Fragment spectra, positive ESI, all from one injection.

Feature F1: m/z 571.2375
  85.0289|46 (C4H5O2+)
  232.1091|76
  247.1325|1000 (C15H19O3+)
Assignment: Composition C27H39O13+; not identified further. Energy setting: 27.5.

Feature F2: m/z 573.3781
  55.0187|232 (C3H3O+)
  55.0550|335 (C4H7+)
  67.0549|738 (C5H7+)
  69.0706|276 (C5H9+)
  79.0548|1000 (C6H7+)
  81.0704|741 (C6H9+)
  83.0497|161 (C5H7O+)
  83.0861|180 (C6H11+)
  91.0547|833 (C7H7+)
  93.0703|853 (C7H9+)
  95.0495|276 (C6H7O+)
  95.0859|421 (C7H11+)
  97.0651|303 (C6H9O+)
  105.0702|724 (C8H9+)
  107.0494|230 (C7H7O+)
  107.0858|480 (C8H11+)
  109.1015|182 (C8H13+)
  117.0700|239 (C9H9+)
  119.0856|474 (C9H11+)
  121.1012|164 (C9H13+)
  129.0699|184 (C10H9+)
  131.0855|215 (C10H11+)
  133.1011|303 (C10H13+)
  143.0857|141 (C11H11+)
  145.1011|244 (C11H13+)
  147.1167|437 (C11H15+)
  149.0961|238 (C10H13O+)
  161.1326|138 (C12H17+)
  171.1166|268 (C13H15+)
  207.1378|216 (C13H19O2+)
  227.1275|283 (C12H19O4+)
  275.2003|848 (C18H27O2+)
  281.1743|540 (C16H25O4+)
  349.2372|371 (C21H33O4+)
  555.3676|569 (C34H51O6+ loss of H2O)
  573.3815|210 (C34H53O7+ (precursor))
Assignment: Composition C34H53O7+; not identified further. Energy setting: 27.5.

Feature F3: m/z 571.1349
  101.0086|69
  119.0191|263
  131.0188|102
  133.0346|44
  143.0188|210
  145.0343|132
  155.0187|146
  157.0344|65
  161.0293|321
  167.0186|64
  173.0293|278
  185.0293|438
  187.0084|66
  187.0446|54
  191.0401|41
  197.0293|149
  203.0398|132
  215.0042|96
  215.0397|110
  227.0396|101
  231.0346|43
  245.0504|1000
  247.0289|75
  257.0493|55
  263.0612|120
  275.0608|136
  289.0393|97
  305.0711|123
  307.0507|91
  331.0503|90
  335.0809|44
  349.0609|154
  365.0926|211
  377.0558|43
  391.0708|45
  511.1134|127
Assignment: Not annotated. Energy setting: 27.5.

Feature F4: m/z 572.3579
  55.0550|17 (C4H7+)
  69.0342|28 (C4H5O+)
  69.0707|21 (C5H9+)
  70.0658|66 (C4H8N+)
  81.0705|37 (C6H9+)
  84.0814|21 (C5H10N+)
  85.0290|17 (C4H5O2+)
  86.0605|41 (C4H8NO+)
  87.0445|43 (C4H7O2+)
  91.0546|20 (C7H7+)
  93.0703|26 (C7H9+)
  95.0860|35 (C7H11+)
  97.0652|17 (C6H9O+)
  98.0604|244 (C5H8NO+)
  105.0702|35 (C8H9+)
  107.0858|37 (C8H11+)
  109.1014|23 (C8H13+)
  112.0759|50 (C6H10NO+)
  114.0913|18 (C6H12NO+)
  119.0857|35 (C9H11+)
  121.1013|31 (C9H13+)
  130.0863|24 (C6H12NO2+)
  131.0854|25 (C10H11+)
  133.1012|30 (C10H13+)
  140.1068|83 (C8H14NO+)
  145.1011|30 (C11H13+)
  157.1001|17
  159.1168|20 (C12H15+)
  161.1324|17 (C12H17+)
  171.1169|27 (C13H15+)
  173.1327|26 (C13H17+)
  187.1486|19 (C14H19+)
  239.1795|21 (C18H23+)
  259.0963|23 (C15H15O4+)
  554.3453|24
  572.3577|1000 (C33H50NO7+ (precursor))
Assignment: Composition C33H50NO7+; not identified further. Energy setting: 27.5.

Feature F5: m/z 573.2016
  55.0186|49 (C3H3O+)
  55.0549|67 (C4H7+)
  57.0343|162 (C3H5O+)
  61.0292|50 (C2H5O2+)
  67.0549|74 (C5H7+)
  69.0342|268 (C4H5O+)
  71.0498|359 (C4H7O+)
  73.0290|273 (C3H5O2+)
  75.0446|57 (C3H7O2+)
  79.0548|77 (C6H7+)
  81.0340|61 (C5H5O+)
  81.0703|75 (C6H9+)
  83.0497|200 (C5H7O+)
  85.0289|1000 (C4H5O2+)
  91.0546|73 (C7H7+)
  93.0703|83 (C7H9+)
  95.0495|66 (C6H7O+)
  95.0858|53 (C7H11+)
  97.0288|545 (C5H5O2+)
  105.0700|48 (C8H9+)
  107.0860|43 (C8H11+)
  111.0443|148 (C6H7O2+)
  115.0392|504 (C5H7O3+)
  119.0853|51 (C9H11+)
  127.0390|74 (C6H7O3+)
  129.0546|314 (C6H9O3+)
  133.0494|108 (C5H9O4+)
  147.0650|154 (C6H11O4+)
  157.0492|51 (C7H9O4+)
  211.0599|53 (C10H11O5+)
  225.0756|147 (C11H13O5+)
  229.0706|76 (C10H13O6+)
  243.0856|107
  265.0910|155
  279.1074|248 (C11H19O8+)
  555.3267|56
Assignment: Composition C22H37O17+; not identified further. Likely class: Organooxygen compounds. Energy setting: 27.5.

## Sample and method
Organism listed for the study: Ziziphus jujuba
Instrument: Q Exactive
Title: Reference metabolome of Ziziphus jujuba, several tissues, redundant spectra removed
